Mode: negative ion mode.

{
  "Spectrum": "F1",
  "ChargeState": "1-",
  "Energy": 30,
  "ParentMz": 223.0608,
  "ms2": [[121.028, 22], [132.021, 16], [135.044, 82, "C8H7O2- (loss of C3H4O3)"], [135.117, 22], [147.044, 86], [149.023, 726, "C8H5O3- (loss of C3H6O2)"], [152.011, 57], [163.039, 39, "C9H7O3- coumarate"], [164.047, 1000], [169.050, 24, "C8H9O4- (loss of C3H2O)"], [179.035, 10], [179.071, 114, "C10H11O3- (loss of CO2)"], [179.107, 73], [193.014, 117, "C9H5O5- (loss of C2H6)"], [208.037, 522], [223.061, 519, "precursor"]]
}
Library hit: Sinapic acid; C11H12O5; [M-H]-; COc1cc(C=CC(=O)O)cc(OC)c1O. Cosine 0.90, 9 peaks. Elutes at 399 s.

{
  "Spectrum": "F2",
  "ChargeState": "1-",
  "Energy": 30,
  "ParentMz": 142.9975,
  "ms2": [[53.002, 119, "C3HO- (loss of C2H2O4)"], [59.013, 30, "C2H3O2- (loss of C3O3)"], [71.013, 361, "C3H3O2- (loss of C2O3)"], [85.028, 18], [87.008, 35, "C3H3O3- (loss of C2O2)"], [96.992, 92, "C4HO3- (loss of CH2O2)"], [110.889, 15], [112.090, 20], [112.987, 191, "C4HO4- (loss of CH2O)"], [115.003, 18, "C4H3O4- (loss of CO)"], [124.987, 339], [140.982, 80], [142.998, 1000, "precursor"]]
}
The ion is C5H3O5-. Elutes at 400 s.

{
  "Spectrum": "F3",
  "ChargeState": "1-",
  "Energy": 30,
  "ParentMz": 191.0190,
  "ms2": [[55.018, 15], [57.033, 77, "C3H5O-"], [59.013, 91, "C2H3O2-"], [67.018, 17], [68.997, 15], [71.012, 312, "C3H3O2-"], [72.992, 226, "C2HO3-"], [73.028, 48, "C3H5O2-"], [83.013, 99, "C4H3O2-"], [84.992, 18], [85.028, 56, "C4H5O2-"], [87.007, 103, "C3H3O3-"], [99.008, 288, "C4H3O3- (loss of C2H4O4)"], [101.023, 32], [111.008, 206, "C5H3O3- (loss of CH4O4)"], [112.987, 1000, "C4HO4- (loss of C2H6O3)"], [115.002, 34], [129.018, 92, "C5H5O4- (loss of CH2O3)"], [142.997, 56, "C5H3O5- (loss of CH4O2)"], [147.029, 17], [176.011, 368], [191.018, 21, "precursor"]]
}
The ion is C6H7O7-. Elutes at 400 s.

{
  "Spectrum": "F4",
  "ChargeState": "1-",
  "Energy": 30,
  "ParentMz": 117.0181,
  "ms2": [[58.005, 26], [59.013, 1000, "C2H3O2- (loss of C2H2O2)"], [59.970, 17], [60.091, 19], [71.012, 178, "C3H3O2- (loss of CH2O2)"], [72.992, 37], [73.028, 31], [99.924, 44]]
}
The ion is C4H5O4-. Elutes at 400 s.

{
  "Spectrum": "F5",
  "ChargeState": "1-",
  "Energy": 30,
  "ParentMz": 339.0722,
  "ms2": [[71.013, 188, "C3H3O2-"], [115.003, 112, "C4H3O4-"], [133.013, 106, "C4H5O5-"], [135.117, 26], [147.044, 17, "C9H7O2-"], [149.023, 80, "C8H5O3-"], [164.047, 306], [179.071, 47, "C10H11O3-"], [179.107, 161], [208.037, 51], [223.008, 11], [223.061, 1000, "C11H11O5-"], [223.095, 44]]
}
[M-H]- of C15H16O9. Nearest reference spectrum Sinapoyl malate, COc1cc(C=CC(=O)OC(CC(=O)O)C(=O)O)cc(OC)c1O; the fit is partial, so an isomer is as likely. (Phenylpropanoids and polyketides > Cinnamic acids and derivatives). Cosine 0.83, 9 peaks. Elutes at 402 s.

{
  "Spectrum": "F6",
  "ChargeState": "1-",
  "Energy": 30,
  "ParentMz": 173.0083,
  "ms2": [[53.002, 11, "C3HO-"], [55.018, 10, "C3H3O-"], [57.033, 25, "C3H5O-"], [59.012, 89, "C2H3O2- acetate or sugar cross-ring ion"], [67.018, 11, "C4H3O-"], [68.997, 20, "C3HO2-"], [71.013, 532, "C3H3O2-"], [72.992, 26, "C2HO3-"], [73.028, 47, "C3H5O2- (loss of C3O4)"], [83.013, 104, "C4H3O2- (loss of C2H2O4)"], [84.992, 10, "C3HO3- (loss of C3H4O3)"], [87.007, 33, "C3H3O3- (loss of C3H2O3)"], [99.008, 198, "C4H3O3- (loss of C2H2O3)"], [111.008, 78, "C5H3O3- (loss of CH2O3)"], [112.987, 1000, "C4HO4- from *C1OC(=O)C(=O)C1=O"], [115.002, 52, "C4H3O4- (loss of C2H2O2)"], [124.987, 90], [140.983, 12], [142.998, 749, "C5H3O5- (loss of CH2O)"], [173.009, 30, "precursor"]]
}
C6H6O6, seen as [M-H]-. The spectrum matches Dehydroascorbic acid, O=C1OC(C(O)CO)C(=O)C1=O (MSI level 2). Regioisomers cannot be ruled out by MS2. Class: Lactones. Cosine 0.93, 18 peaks. Elutes at 403 s.

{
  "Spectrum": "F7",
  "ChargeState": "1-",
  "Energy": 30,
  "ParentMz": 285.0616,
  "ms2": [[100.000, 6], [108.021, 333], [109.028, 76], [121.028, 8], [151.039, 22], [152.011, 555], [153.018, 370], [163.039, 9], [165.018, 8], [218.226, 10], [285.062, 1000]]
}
No annotation. Elutes at 403 s.

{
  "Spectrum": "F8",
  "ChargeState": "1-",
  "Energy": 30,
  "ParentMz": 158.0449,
  "ms2": [[50.991, 20], [86.060, 643, "C4H8NO- (loss of C2O3)"], [112.039, 1000, "C5H6NO2- (loss of CH2O2)"], [114.055, 275, "C5H8NO2- (loss of CO2)"], [148.033, 19], [158.045, 367, "precursor"]]
}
The ion is C6H8NO4-. Elutes at 404 s.

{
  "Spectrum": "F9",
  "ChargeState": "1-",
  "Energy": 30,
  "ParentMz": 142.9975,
  "ms2": [[71.012, 376, "C3H3O2- (loss of C2O3)"], [87.007, 46, "C3H3O3- (loss of C2O2)"], [96.992, 66, "C4HO3- (loss of CH2O2)"], [112.987, 195, "C4HO4- (loss of CH2O)"], [124.987, 325], [142.997, 1000, "precursor"]]
}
The ion is C5H3O5-. Elutes at 404 s.

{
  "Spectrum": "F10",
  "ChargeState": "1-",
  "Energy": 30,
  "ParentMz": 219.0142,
  "ms2": [[57.033, 231, "C3H5O-"], [71.013, 290, "C3H3O2-"], [83.013, 209, "C4H3O2-"], [85.028, 264, "C4H5O2-"], [88.951, 142], [99.007, 1000, "C4H3O3-"], [111.007, 333, "C5H3O3-"], [129.018, 608, "C5H5O4- (loss of C2H2O4)"]]
}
The ion is C7H7O8-. Elutes at 405 s.

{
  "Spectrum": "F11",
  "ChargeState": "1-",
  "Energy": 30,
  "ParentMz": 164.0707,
  "ms2": [[57.947, 11], [72.008, 278, "C2H2NO2- (loss of C7H8)"], [93.994, 11], [136.878, 12], [147.044, 1000, "C9H7O2- (loss of NH3)"], [164.071, 724, "precursor"]]
}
Likely formula C9H11NO2 ([M-H]-, ion C9H10NO2-). Elutes at 409 s.
Structure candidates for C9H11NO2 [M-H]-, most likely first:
- Phenylalanine, NC(Cc1ccccc1)C(=O)O, p=0.14
- none of these, p=0.86

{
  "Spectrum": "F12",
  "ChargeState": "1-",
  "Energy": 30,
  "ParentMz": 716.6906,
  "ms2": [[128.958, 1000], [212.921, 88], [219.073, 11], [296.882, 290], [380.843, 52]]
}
Unknown. Elutes at 409 s.

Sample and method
Sample origin: Arabidopsis thaliana
Mass spectrometer: Thermo Q Exactive HF hybrid Orbitrap
This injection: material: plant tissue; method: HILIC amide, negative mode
Project: Arabidopsis Nit1 knockout metabolomics
